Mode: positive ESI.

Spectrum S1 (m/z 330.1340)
149.0599(1.000) C9H9O2+
298.1077(0.446) C17H16NO4+ (CH4O lost)
330.1339(0.407) C18H20NO5+ precursor
198.0914(0.220) C13H12NO+
266.0815(0.109) C16H12NO3+ (C2H8O2 lost)
299.1111(0.094)
105.0336(0.056) C7H5O+
Annotation: Best ion formula, uncertain: C18H20NO5+. (p = 0.78). Retention time: 2.5 min.

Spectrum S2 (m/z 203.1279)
169.0862(1.000) C9H13O3+ (CH6O lost)
123.0806(0.861) C8H11O+ (C2H8O3 lost)
109.0650(0.766) C7H9O+ (C3H10O3 lost)
187.0968(0.715) C9H15O4+ (CH4 lost)
111.0806(0.594) C7H11O+ (C3H8O3 lost)
93.0700(0.560) C7H9+
167.1067(0.557) C10H15O2+ (2 H2O lost)
141.0911(0.540) C8H13O2+ (C2H6O2 lost)
81.0701(0.450) C6H9+
143.0704(0.449) C7H11O3+ (C3H8O lost)
125.0600(0.374) C7H9O2+ (C3H10O2 lost)
71.0495(0.349) C4H7O+
127.0755(0.295) C7H11O2+ (C3H8O2 lost)
97.0650(0.253) C6H9O+
Annotation: Ion C10H19O4+, likely [M+H]+ of C10H18O4; structure open. (p = 0.92). Retention time: 2.5 min.

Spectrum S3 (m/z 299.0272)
184.0065(1.000) C7H6NO3S+
299.0269(0.504) C10H11N4O3S2+ precursor
148.0508(0.263) C7H6N3O+
116.0279(0.236) C3H6N3S+
136.0396(0.234) C7H6NO2+
120.0446(0.222) C7H6NO+
89.0599(0.164)
138.0552(0.109) C7H8NO2+
93.0337(0.107) C6H5O+
65.0390(0.084) C5H5+
185.0101(0.074)
133.0860(0.062)
108.0445(0.061) C6H6NO+
283.1752(0.054)
Annotation: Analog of sulfamethizole (Cc1nnc(NS(=O)(=O)c2ccc(N)cc2)s1); mass difference +27.9949, +CO. Ion C10H11N4O3S2+, neutral C10H10N4O3S2. The link is tentative. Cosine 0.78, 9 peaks. Retention time: 2.6 min.

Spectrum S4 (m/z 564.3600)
89.0599(1.000) C4H9O2+ (*CCOCCO)
133.0862(0.568) C6H13O3+ (*CCOCCOCCO)
87.0442(0.106) C4H7O2+
177.1122(0.047) C8H17O4+ (*CCOCCOCCOCCO)
Annotation: C24H50O13, seen as [M+NH4]+; assigned to dodecaethylene glycol, OCCOCCOCCOCCOCCOCCOCCOCCOCCOCCOCCOCCO. Class: Organooxygen compounds. (p = 0.96). Retention time: 2.6 min.
Candidates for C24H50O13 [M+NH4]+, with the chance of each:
dodecaethylene glycol, OCCOCCOCCOCCOCCOCCOCCOCCOCCOCCOCCOCCO, p=96%
none of these, p=4%

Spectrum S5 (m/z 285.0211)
156.0116(1.000) C6H6NO2S+
108.0445(0.357) C6H6NO+
92.0496(0.234) C6H6N+
285.0211(0.118) C10H10ClN4O2S+ precursor
157.0152(0.056)
Annotation: Level 2: Sulfachloropyridazine | C10H9ClN4O2S | [M+H]+ | Nc1ccc(S(=O)(=O)Nc2ccc(Cl)nn2)cc1 The spectrum does not separate it from Sulfaclozine (Nc1ccc(S(=O)(=O)Nc2cncc(Cl)n2)cc1). (Benzenoids > Benzene and substituted derivatives). Retention time: 2.7 min.

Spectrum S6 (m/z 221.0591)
221.0591(1.000) C10H10ClN4+ precursor
186.0902(0.402) C10H10N4+•
185.0824(0.133) C10H9N4+ (HCl lost)
187.0937(0.040)
108.0683(0.031)
Annotation: Ion C10H10ClN4+, likely [M+H]+ of C10H9ClN4; structure open. (p = 0.98). Retention time: 2.7 min.
Candidates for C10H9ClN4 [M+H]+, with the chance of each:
4-N-(6-chloropyridazin-3-yl)benzene-1,4-diamine, Nc1ccc(Nc2ccc(Cl)nn2)cc1, p=29%
4-N-(5-chloropyrimidin-2-yl)benzene-1,4-diamine, Nc1ccc(Nc2ncc(Cl)cn2)cc1, p=4%
Nc1ccc(Nc2nccc(Cl)n2)cc1 (in silico), p=3%
none of these, p=64%

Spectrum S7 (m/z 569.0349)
156.0116(1.000)
285.0212(0.614)
108.0445(0.179) C6H6NO+
287.0177(0.105)
286.0253(0.066)
92.0496(0.061) C6H6N+
Annotation: Ion formula C20H19Cl2N8O4S2+; adduct and structure open. Class: Benzene and substituted derivatives. (p = 1.00). Retention time: 2.7 min.

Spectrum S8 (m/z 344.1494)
344.1497(1.000) C19H22NO5+ precursor
163.0756(0.802) C10H11O2+
298.1078(0.616) C17H16NO4+ (C2H6O lost)
105.0336(0.562) C7H5O+
198.0915(0.549) C13H12NO+
312.1233(0.442) C18H18NO4+ (CH4O lost)
266.0814(0.232) C16H12NO3+ (C3H10O2 lost)
164.0789(0.200)
240.1022(0.141) C15H14NO2+
299.1110(0.131)
313.1270(0.105)
106.0369(0.093)
199.0948(0.091)
149.0599(0.061) C9H9O2+
Annotation: Ion C19H22NO5+, likely [M+H]+ of C19H21NO5; structure open. (p = 0.95). Retention time: 2.8 min.

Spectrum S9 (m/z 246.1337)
109.0650(1.000) C7H9O+
169.0862(0.946) C9H13O3+ (C2H7NO2 lost)
124.0873(0.514)
193.1227(0.437)
224.9275(0.427)
123.0808(0.272) C8H11O+
135.0807(0.245) C9H11O+
123.1170(0.176) C9H15+
211.1330(0.176)
229.1071(0.160) C11H17O5+ (NH3 lost)
147.1171(0.150)
183.1381(0.142)
165.1278(0.142)
81.0702(0.138) C6H9+
Annotation: Ion C11H20NO5+, likely [M+NH4]+ of C11H16O5; structure open. (p = 0.93). Retention time: 2.8 min.

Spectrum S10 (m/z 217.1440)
125.0963(1.000) C8H13O+ (C3H8O3 lost)
81.0702(0.982) C6H9+
107.0857(0.773) C8H11+
71.0496(0.549) C4H7O+
199.1696(0.546)
155.0706(0.528) C8H11O3+ (C3H10O lost)
95.0857(0.478) C7H11+
173.0811(0.469) C8H13O4+ (C3H8 lost)
176.9721(0.429)
181.1227(0.414) C11H17O2+ (2 H2O lost)
125.0599(0.332)
121.1014(0.327) C9H13+ (C2H8O4 lost)
97.1013(0.325) C7H13+
135.1171(0.266) C10H15+ (CH6O4 lost)
Annotation: Ion C11H21O4+, likely [M+H]+ of C11H20O4; structure open. (p = 0.93). Retention time: 2.8 min.

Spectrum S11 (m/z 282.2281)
59.0497(1.000) C3H7O+
117.0912(0.245) C6H13O2+
265.2013(0.176) C13H29O5+ (NH3 lost)
73.0651(0.093) C4H9O+
266.9248(0.085)
57.0341(0.068) C3H5O+
175.1333(0.064)
163.0755(0.063)
Annotation: Ion C13H32NO5+, likely [M+NH4]+ of C13H28O5; structure open. Class: Organooxygen compounds. (p = 0.97). Retention time: 3.0 min.
Candidates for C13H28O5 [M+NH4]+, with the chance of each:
3-[3-[3-(3-methoxypropoxy)propoxy]propoxy]propan-1-ol, COCCCOCCCOCCCOCCCO, p=10%
COCC(C)OCC(C)OCC(C)OCC(C)O, p=6%
none of these, p=84%

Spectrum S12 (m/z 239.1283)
105.0337(1.000) C7H5O+
163.0756(0.971) C10H11O2+ (C3H8O2 lost)
59.0497(0.447) C3H7O+
164.0789(0.133)
106.0370(0.099)
101.0599(0.079) C5H9O2+
149.0600(0.059) C9H9O2+ (C4H10O2 lost)
123.0806(0.056) C8H11O+
89.0598(0.055) C4H9O2+
Annotation: Ion C13H19O4+, likely [M+H]+ of C13H18O4; structure open. (p = 0.95). Retention time: 3.1 min.
Candidates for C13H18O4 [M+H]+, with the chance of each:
2-[2-(2-methoxyethoxy)ethoxy]-1-phenylethanone, COCCOCCOCC(=O)c1ccccc1, p=14%
1-(2-hydroxypropoxy)propan-2-yl benzoate, CC(O)COCC(C)OC(=O)c1ccccc1, p=9%
none of these, p=77%

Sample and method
Instrument: Q Exactive
Preparation in this study: Feces extracted with cold 50% methanol (10 uL per mg), bead homogenized. UHPLC Kinetex C18, water/acetonitrile with 0.1% formic acid, 10 min gradient, Q Exactive, positive ESI, DDA.
Study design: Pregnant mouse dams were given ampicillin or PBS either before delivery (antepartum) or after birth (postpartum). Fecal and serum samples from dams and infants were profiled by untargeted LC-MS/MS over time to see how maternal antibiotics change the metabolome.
Sample metadata: run type: pooled QC; method: C18 positive mode DDA Q Exactive
Dataset: Maternal Infant Mouse Antibiotics
Keywords: antibiotics, milk
Repository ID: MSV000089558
